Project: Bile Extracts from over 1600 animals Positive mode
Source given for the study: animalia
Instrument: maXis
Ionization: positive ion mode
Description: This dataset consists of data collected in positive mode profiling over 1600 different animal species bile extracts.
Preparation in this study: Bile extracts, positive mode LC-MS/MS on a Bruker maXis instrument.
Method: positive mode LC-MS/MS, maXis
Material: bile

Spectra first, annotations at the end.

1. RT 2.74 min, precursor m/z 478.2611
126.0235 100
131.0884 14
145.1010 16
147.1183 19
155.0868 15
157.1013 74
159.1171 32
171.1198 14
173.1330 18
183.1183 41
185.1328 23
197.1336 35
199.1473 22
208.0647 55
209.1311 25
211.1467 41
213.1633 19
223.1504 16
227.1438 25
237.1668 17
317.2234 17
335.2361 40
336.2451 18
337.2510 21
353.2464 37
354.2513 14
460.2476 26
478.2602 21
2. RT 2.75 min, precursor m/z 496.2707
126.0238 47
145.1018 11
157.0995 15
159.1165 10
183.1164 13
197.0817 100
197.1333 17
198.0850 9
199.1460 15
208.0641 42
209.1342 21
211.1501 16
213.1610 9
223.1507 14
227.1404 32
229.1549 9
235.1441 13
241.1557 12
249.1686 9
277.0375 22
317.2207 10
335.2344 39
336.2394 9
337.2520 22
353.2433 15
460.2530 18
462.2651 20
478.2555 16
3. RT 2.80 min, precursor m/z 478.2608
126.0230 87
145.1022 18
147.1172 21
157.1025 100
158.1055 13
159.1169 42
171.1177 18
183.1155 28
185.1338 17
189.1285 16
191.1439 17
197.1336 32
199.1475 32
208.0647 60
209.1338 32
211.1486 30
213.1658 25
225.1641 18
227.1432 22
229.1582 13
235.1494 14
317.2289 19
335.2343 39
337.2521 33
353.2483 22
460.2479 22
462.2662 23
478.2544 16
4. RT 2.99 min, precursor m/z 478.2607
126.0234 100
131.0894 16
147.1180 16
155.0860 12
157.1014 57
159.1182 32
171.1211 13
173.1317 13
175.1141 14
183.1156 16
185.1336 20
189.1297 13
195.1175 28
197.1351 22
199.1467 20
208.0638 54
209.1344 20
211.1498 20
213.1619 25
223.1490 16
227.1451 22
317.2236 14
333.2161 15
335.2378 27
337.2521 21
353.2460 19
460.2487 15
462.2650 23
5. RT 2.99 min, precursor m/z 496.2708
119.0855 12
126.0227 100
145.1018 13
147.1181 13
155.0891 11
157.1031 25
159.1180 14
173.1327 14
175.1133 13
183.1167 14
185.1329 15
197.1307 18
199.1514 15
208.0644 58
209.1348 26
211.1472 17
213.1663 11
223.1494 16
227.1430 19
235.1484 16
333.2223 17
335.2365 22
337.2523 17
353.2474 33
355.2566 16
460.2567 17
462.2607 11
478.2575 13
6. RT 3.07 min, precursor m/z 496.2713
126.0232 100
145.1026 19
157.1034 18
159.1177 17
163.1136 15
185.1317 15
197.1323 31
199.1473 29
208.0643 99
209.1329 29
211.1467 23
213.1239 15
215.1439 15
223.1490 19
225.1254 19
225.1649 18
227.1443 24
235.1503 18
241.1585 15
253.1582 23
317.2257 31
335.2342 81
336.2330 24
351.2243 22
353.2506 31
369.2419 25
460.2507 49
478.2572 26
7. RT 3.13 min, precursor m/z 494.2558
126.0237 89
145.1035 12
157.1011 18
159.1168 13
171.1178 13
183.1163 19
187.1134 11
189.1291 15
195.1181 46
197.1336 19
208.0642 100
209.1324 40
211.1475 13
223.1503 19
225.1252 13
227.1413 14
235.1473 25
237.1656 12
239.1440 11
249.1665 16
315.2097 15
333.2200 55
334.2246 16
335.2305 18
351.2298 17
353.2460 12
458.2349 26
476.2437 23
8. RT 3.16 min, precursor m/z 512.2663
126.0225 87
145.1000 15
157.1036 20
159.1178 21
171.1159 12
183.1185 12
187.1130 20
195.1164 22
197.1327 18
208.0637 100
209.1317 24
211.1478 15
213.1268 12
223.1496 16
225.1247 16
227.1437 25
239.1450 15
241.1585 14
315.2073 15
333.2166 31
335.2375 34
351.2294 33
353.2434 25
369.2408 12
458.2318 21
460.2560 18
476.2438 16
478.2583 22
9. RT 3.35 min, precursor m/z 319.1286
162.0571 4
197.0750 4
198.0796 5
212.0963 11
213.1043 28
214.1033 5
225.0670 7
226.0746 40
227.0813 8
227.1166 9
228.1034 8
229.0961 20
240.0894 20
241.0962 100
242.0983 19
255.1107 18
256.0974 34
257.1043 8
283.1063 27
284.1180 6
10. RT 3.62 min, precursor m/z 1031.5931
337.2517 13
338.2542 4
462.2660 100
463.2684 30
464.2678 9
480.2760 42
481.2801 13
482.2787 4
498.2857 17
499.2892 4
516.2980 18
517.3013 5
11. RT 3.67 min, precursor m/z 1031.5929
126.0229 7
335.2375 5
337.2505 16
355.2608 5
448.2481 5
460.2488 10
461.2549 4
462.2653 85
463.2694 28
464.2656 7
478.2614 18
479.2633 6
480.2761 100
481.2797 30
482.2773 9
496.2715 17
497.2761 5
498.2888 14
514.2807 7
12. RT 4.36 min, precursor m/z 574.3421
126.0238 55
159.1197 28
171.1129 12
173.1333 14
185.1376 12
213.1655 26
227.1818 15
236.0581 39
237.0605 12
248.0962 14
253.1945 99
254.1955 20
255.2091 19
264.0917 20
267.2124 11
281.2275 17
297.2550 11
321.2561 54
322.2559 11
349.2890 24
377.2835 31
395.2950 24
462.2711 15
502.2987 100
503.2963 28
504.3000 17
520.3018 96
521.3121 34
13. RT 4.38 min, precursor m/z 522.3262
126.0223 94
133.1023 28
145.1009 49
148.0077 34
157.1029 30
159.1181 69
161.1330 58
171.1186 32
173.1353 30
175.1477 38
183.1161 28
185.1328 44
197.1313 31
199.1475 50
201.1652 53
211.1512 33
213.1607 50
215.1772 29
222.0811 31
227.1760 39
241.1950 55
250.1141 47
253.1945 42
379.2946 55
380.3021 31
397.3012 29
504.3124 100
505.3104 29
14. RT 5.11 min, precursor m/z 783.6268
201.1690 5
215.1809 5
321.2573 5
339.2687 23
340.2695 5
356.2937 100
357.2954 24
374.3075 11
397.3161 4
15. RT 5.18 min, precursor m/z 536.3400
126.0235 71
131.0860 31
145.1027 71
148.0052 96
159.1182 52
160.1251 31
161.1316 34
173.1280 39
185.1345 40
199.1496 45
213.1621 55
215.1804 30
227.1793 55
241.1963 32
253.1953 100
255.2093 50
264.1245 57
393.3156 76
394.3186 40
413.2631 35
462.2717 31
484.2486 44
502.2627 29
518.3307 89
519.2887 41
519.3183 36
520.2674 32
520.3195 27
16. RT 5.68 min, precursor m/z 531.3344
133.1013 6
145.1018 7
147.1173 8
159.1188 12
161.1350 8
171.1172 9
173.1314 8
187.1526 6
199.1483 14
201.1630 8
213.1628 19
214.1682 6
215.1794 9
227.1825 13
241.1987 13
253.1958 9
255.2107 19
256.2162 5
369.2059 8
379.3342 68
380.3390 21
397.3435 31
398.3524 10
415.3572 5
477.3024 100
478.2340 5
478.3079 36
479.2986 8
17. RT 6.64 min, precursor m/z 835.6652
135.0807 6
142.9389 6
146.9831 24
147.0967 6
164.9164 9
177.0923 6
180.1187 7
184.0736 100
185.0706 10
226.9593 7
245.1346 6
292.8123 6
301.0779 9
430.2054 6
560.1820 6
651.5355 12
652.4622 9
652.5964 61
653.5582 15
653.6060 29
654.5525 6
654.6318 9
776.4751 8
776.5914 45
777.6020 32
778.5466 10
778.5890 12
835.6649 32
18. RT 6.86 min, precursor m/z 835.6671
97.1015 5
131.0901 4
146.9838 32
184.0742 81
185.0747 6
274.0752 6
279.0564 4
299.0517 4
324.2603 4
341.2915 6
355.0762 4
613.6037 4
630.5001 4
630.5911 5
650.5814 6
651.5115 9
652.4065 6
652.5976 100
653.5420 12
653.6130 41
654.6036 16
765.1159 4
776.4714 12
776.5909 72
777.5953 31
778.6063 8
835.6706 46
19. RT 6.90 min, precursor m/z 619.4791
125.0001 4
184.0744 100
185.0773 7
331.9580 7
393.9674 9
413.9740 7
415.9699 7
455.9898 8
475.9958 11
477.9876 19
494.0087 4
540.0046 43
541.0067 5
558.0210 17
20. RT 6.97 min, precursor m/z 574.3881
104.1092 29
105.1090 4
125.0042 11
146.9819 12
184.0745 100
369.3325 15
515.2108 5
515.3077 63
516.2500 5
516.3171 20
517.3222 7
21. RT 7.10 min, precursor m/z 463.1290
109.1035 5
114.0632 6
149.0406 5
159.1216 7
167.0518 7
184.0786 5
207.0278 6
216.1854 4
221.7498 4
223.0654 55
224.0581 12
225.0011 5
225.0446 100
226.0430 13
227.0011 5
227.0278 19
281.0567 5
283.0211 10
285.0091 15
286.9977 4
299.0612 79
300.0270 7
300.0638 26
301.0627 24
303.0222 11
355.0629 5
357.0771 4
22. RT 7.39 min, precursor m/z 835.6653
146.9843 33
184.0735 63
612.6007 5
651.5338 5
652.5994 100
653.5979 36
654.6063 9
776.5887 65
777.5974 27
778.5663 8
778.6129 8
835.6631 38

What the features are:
1 (478.2611): The ion is C26H40NO5S+. Likely class: Steroids and steroid derivatives. Estimated probability 0.99.
Peak formulas, by exact mass: 478.2602: C26H40NO5S+ precursor | 353.2464: C24H33O2+ (C2H7NO3S lost) | 337.2510: C24H33O+ (C2H7NO4S lost) | 335.2361: C24H31O+ (C2H9NO4S lost) | 237.1668: C15H25S+ | 227.1438: C16H19O+ | 213.1633: C16H21+ | 211.1467: C16H19+ | 209.1311: C16H17+ | 208.0647: C7H14NO4S+ | 199.1473: C15H19+ | 197.1336: C15H17+ | 185.1328: C14H17+ | 183.1183: C14H15+ | 173.1330: C13H17+ | 171.1198: C10H19S+ | 159.1171: C12H15+ | 157.1013: C12H13+ | 155.0868: C12H11+ | 147.1183: C11H15+ | 145.1010: C11H13+ | 131.0884: C7H15S+ | 126.0235: C2H8NO3S+
2 (496.2707): The ion is C26H42NO6S+. Likely class: Steroids and steroid derivatives.
Peak formulas, by exact mass: 460.2530: C26H38NO4S+ (2 H2O lost) | 337.2520: C24H33O+ (C2H9NO5S lost) | 335.2344: C24H31O+ (C2H11NO5S lost) | 209.1342: C16H17+ | 208.0641: C7H14NO4S+ | 197.1333: C15H17+ | 197.0817: C10H13O4+ | 183.1164: C14H15+ | 159.1165: C12H15+ | 145.1018: C11H13+ | 126.0238: C2H8NO3S+
3 (478.2608): The ion is C26H40NO5S+. Likely class: Steroids and steroid derivatives.
Peak formulas, by exact mass: 337.2521: C24H33O+ (C2H7NO4S lost) | 335.2343: C24H31O+ (C2H9NO4S lost) | 235.1494: C18H19+ | 229.1582: C16H21O+ | 227.1432: C16H19O+ | 225.1641: C17H21+ | 211.1486: C16H19+ | 209.1338: C16H17+ | 208.0647: C7H14NO4S+ | 199.1475: C15H19+ | 197.1336: C15H17+ | 191.1439: C13H19O+ | 189.1285: C13H17O+ | 185.1338: C14H17+ | 183.1155: C14H15+ | 171.1177: C13H15+ | 159.1169: C12H15+ | 157.1025: C12H13+ | 147.1172: C11H15+ | 145.1022: C11H13+ | 126.0230: C2H8NO3S+
4 (478.2607): The ion is C26H40NO5S+. Likely class: Steroids and steroid derivatives.
Peak formulas, by exact mass: 460.2487: C26H38NO4S+ (H2O lost) | 353.2460: C24H33O2+ (C2H7NO3S lost) | 337.2521: C24H33O+ (C2H7NO4S lost) | 223.1490: C17H19+ | 211.1498: C16H19+ | 208.0638: C7H14NO4S+ | 199.1467: C15H19+ | 197.1351: C12H21S+ | 195.1175: C15H15+ | 185.1336: C14H17+ | 183.1156: C14H15+ | 175.1141: C9H19OS+ | 173.1317: C13H17+ | 171.1211: C10H19S+ | 159.1182: C12H15+ | 157.1014: C12H13+ | 155.0860: C12H11+ | 147.1180: C11H15+ | 131.0894: C7H15S+ | 126.0234: C2H8NO3S+
5 (496.2708): The ion is C26H42NO6S+. Likely class: Steroids and steroid derivatives.
Peak formulas, by exact mass: 460.2567: C26H38NO4S+ (2 H2O lost) | 353.2474: C24H33O2+ (C2H9NO4S lost) | 337.2523: C24H33O+ (C2H9NO5S lost) | 335.2365: C24H31O+ (C2H11NO5S lost) | 235.1484: C18H19+ | 227.1430: C16H19O+ | 223.1494: C17H19+ | 211.1472: C16H19+ | 208.0644: C7H14NO4S+ | 199.1514: C12H23S+ | 185.1329: C14H17+ | 183.1167: C14H15+ | 175.1133: C12H15O+ | 173.1327: C13H17+ | 159.1180: C12H15+ | 157.1031: C12H13+ | 155.0891: C9H15S+ | 147.1181: C11H15+ | 145.1018: C11H13+ | 126.0227: C2H8NO3S+ | 119.0855: C9H11+
6 (496.2713): The ion is C26H42NO6S+. Likely class: Steroids and steroid derivatives.
Peak formulas, by exact mass: 460.2507: C26H38NO4S+ (2 H2O lost) | 369.2419: C24H33O3+ (C2H9NO3S lost) | 317.2257: C24H29+ (C2H13NO6S lost) | 253.1582: C18H21O+ | 241.1585: C17H21O+ | 227.1443: C16H19O+ | 225.1649: C17H21+ | 223.1490: C17H19+ | 215.1439: C15H19O+ | 211.1467: C16H19+ | 209.1329: C16H17+ | 208.0643: C7H14NO4S+ | 199.1473: C15H19+ | 197.1323: C15H17+ | 185.1317: C14H17+ | 163.1136: C11H15O+ | 159.1177: C12H15+ | 157.1034: C9H17S+ | 145.1026: C11H13+ | 126.0232: C2H8NO3S+
7 (494.2558): Level 3: related to the [M+H-H2O]+ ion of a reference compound, CC(CCC(=O)NCCS(=O)(=O)O)C1C(O)CC2C3C(O)CC4CC(O)CCC4(C)C3CCC21C, with -H4 (-4.0313 Da). Ion formula C26H40NO6S+. Treat the relationship as a lead only.
Peak formulas, by exact mass: 458.2349: C26H36NO4S+ (2 H2O lost) | 333.2200: C24H29O+ (C2H11NO5S lost) | 315.2097: C24H27+ (C2H13NO6S lost) | 239.1440: C17H19O+ | 235.1473: C18H19+ | 227.1413: C16H19O+ | 211.1475: C16H19+ | 209.1324: C16H17+ | 208.0642: C7H14NO4S+ | 197.1336: C15H17+ | 195.1181: C15H15+ | 183.1163: C14H15+ | 171.1178: C13H15+ | 159.1168: C12H15+ | 157.1011: C12H13+ | 145.1035: C8H17S+ | 126.0237: C2H8NO3S+
8 (512.2663): The ion is C26H42NO7S+. Likely class: Steroids and steroid derivatives. Estimated probability 0.96.
Peak formulas, by exact mass: 476.2438: C26H38NO5S+ (2 H2O lost) | 369.2408: C24H33O3+ (C2H9NO4S lost) | 351.2294: C24H31O2+ (C2H11NO5S lost) | 335.2375: C24H31O+ (C2H11NO6S lost) | 241.1585: C17H21O+ | 227.1437: C16H19O+ | 223.1496: C17H19+ | 213.1268: C15H17O+ | 211.1478: C16H19+ | 209.1317: C16H17+ | 208.0637: C7H14NO4S+ | 197.1327: C15H17+ | 195.1164: C15H15+ | 187.1130: C13H15O+ | 183.1185: C14H15+ | 171.1159: C13H15+ | 159.1178: C12H15+ | 157.1036: C9H17S+ | 145.1000: C11H13+ | 126.0225: C2H8NO3S+
9 (319.1286): C16H19N2O5+; most likely C16H18N2O5 as [M+H]+. No structure assigned.
Peak formulas, by exact mass: 283.1063: C16H15N2O3+ (2 H2O lost) | 256.0974: C15H14NO3+ (CH5NO2 lost) | 241.0962: C14H13N2O2+ (C2H6O3 lost) | 229.0961: C13H13N2O2+ (C3H6O3 lost) | 228.1034: C14H14NO2+ (C2H5NO3 lost) | 227.1166: C14H15N2O+ (C2H4O4 lost) | 227.0813: C13H11N2O2+ (C3H8O3 lost) | 225.0670: C13H9N2O2+ (C3H10O3 lost) | 213.1043: C13H13N2O+ (C3H6O4 lost)
Chance of each structure for C16H18N2O5 [M+H]+: C=CC1=C(C)C(O)(C=C2NC(=O)C(CCC(=O)O)=C2C)NC1=O: 0.10 | C=CC1=C(C)C(=O)NC1(O)C=C1NC(=O)C(CCC(=O)O)=C1C: 0.08 | C=CC1=C(C)C(=O)NC1=CC1(O)NC(=O)C(CCC(=O)O)=C1C: 0.05 | something else: 0.77
10 (1031.5931): The ion is C52H91N2O14S2+.
Chance of each structure for C26H45NO7S [2M+H]+: Taurocholic acid, CC(CCC(=O)NCCS(=O)(=O)O)C1CCC2C3C(O)CC4CC(O)CCC4(C)C3CC(O)C12C: 0.30 | CC1CC(O)CC2CC(O)C3C(CC(O)C4(C)C(C(C)CCC(=O)NCCS(=O)(=O)O)CCC34)C12: 0.03 | something else: 0.67
11 (1031.5929): The ion is C52H91N2O14S2+. Likely class: Steroids and steroid derivatives.
Peak formulas, by exact mass: 126.0229: C2H8NO3S+
Chance of each structure for C26H45NO7S [2M+H]+: taurohyocholic acid, CC(CCC(=O)NCCS(=O)(=O)O)C1CCC2C3C(O)C(O)C4CC(O)CCC4(C)C3CCC12C: 0.30 | something else: 0.70
12 (574.3421): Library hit: CC(CCC(O)C(C)C(=O)NCCS(=O)(=O)O)C1CCC2C3C(O)CC4CC(O)CCC4(C)C3CC(O)C12C; C29H51NO8S; [M+H]+.
Peak formulas, by exact mass: 521.3121: C26H49O8S+ (C3H3N lost) | 504.3000: C25H46NO7S+ (C4H6O lost) | 502.2987: C29H44NO4S+ (H8O4 lost) | 377.2835: C27H37O+ (C2H15NO7S lost) | 349.2890: C26H37+ | 322.2559: C20H36NS+ | 281.2275: C21H29+ | 264.0917: C10H18NO5S+ | 255.2091: C19H27+ | 253.1945: C19H25+ | 248.0962: C10H18NO4S+ | 185.1376: C11H21S+ | 173.1333: C13H17+ | 159.1197: C9H19S+ | 126.0238: C2H8NO3S+
13 (522.3262): Precursor ion composition C29H48NO5S+; no structure assigned.
Peak formulas, by exact mass: 504.3124: C29H46NO4S+ (H2O lost) | 380.3021: C23H42NOS+ (C6H6O4 lost) | 253.1945: C19H25+ | 241.1950: C18H25+ | 222.0811: C8H16NO4S+ | 211.1512: C13H23S+ | 201.1652: C15H21+ | 199.1475: C15H19+ | 197.1313: C15H17+ | 185.1328: C14H17+ | 183.1161: C14H15+ | 175.1477: C13H19+ | 173.1353: C10H21S+ | 171.1186: C13H15+ | 161.1330: C12H17+ | 159.1181: C12H15+ | 157.1029: C12H13+ | 148.0077: C4H6NO3S+ | 145.1009: C11H13+ | 133.1023: C10H13+ | 126.0223: C2H8NO3S+
14 (783.6268): The ion is C48H83N2O6+. Likely class: Steroids and steroid derivatives. Estimated probability 0.94.
Peak formulas, by exact mass: 374.3075: C24H40NO2+ | 356.2937: C24H38NO+ | 339.2687: C24H35O+ | 215.1809: C16H23+
Chance of each structure for C24H41NO3 [2M+H]+: CC(CCC(N)=O)C1CCC2C3CC(O)C4CC(O)CCC4(C)C3CCC12C (in silico): 0.17 | CC(CCC(N)=O)C1CCC2C3C(O)CC4CC(O)CCC4(C)C3CCC12C: 0.14 | something else: 0.69
15 (536.3400): The ion is C30H50NO5S+. Likely class: Steroids and steroid derivatives. Estimated probability 0.91.
Peak formulas, by exact mass: 519.3183: C30H47O5S+ (NH3 lost) | 518.3307: C30H48NO4S+ (H2O lost) | 462.2717: C26H40NO4S+ (C4H10O lost) | 394.3186: C24H44NOS+ (C6H6O4 lost) | 255.2093: C19H27+ | 253.1953: C19H25+ | 241.1963: C18H25+ | 227.1793: C17H23+ | 215.1804: C16H23+ | 213.1621: C16H21+ | 199.1496: C15H19+ | 161.1316: C12H17+ | 159.1182: C12H15+ | 148.0052: C4H6NO3S+ | 145.1027: C11H13+ | 131.0860: C10H11+ | 126.0235: C2H8NO3S+
16 (531.3344): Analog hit: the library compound | CC(CCCC(C)(O)COS(=O)(=O)O)C1CCC2C3C(O)CC4CC(O)CCC4(C)C3CC(O)C12C | [M+H]+ | delta -1.9793 | +CH2 -O. Formula C28H50O7S, [M+H]+. The link is tentative.
Peak formulas, by exact mass: 477.3024: C28H45O4S+ (3 H2O lost) | 415.3572: C25H51O2S+ (C3O5 lost) | 255.2107: C19H27+ | 253.1958: C19H25+ | 241.1987: C15H29S+ | 227.1825: C14H27S+ | 215.1794: C16H23+ | 213.1628: C16H21+ | 201.1630: C15H21+ | 199.1483: C15H19+ | 187.1526: C11H23S+ | 173.1314: C13H17+ | 171.1172: C13H15+ | 161.1350: C9H21S+ | 159.1188: C12H15+ | 147.1173: C11H15+ | 145.1018: C11H13+ | 133.1013: C10H13+
17 (835.6652): The ion is C47H93N2NaO6P+. Likely class: Sphingolipids.
Peak formulas, by exact mass: 835.6649: C47H93N2NaO6P+ precursor | 776.5914: C44H84NNaO6P+ (C3H9N lost) | 177.0923: C11H13O2+ | 135.0807: C9H11O+
18 (835.6671): [M+Na]+ of SM 42:2;O2, C47H93N2O6P.
Peak formulas, by exact mass: 835.6706: C47H93N2NaO6P+ precursor | 778.6063: C44H86NNaO6P+ (C3H7N lost) | 776.5909: C44H84NNaO6P+ (C3H9N lost) | 630.5001: C37H70NNaO3P+ | 341.2915: C21H38N2Na+ | 146.9838: C4H4O4P+ | 97.1015: C7H13+
19 (619.4791): SM 28:1;O2, C33H67N2O6P, [M+H]+; sphingomyelin by its class-specific fragments.
Peak formulas, by exact mass: 125.0001: C2H6O4P+
20 (574.3881): The ion is C28H58NNaO7P+. Likely class: Glycerophospholipids.
Peak formulas, by exact mass: 515.3077: C25H49NaO7P+ (C3H9N lost) | 146.9819: C2H5NaO4P+
21 (463.1290): The ion is C23H22F3N2O3S+.
Peak formulas, by exact mass: 223.0654: C14H8FN2+
22 (835.6653): [M+Na]+ of SM 42:2;O2, C47H93N2O6P.
Peak formulas, by exact mass: 835.6631: C47H93N2NaO6P+ precursor | 778.6129: C44H86NNaO6P+ (C3H7N lost) | 777.5974: C43H83N2NaO6P+ (C4H10 lost) | 776.5887: C44H84NNaO6P+ (C3H9N lost) | 146.9843: C4H4O4P+
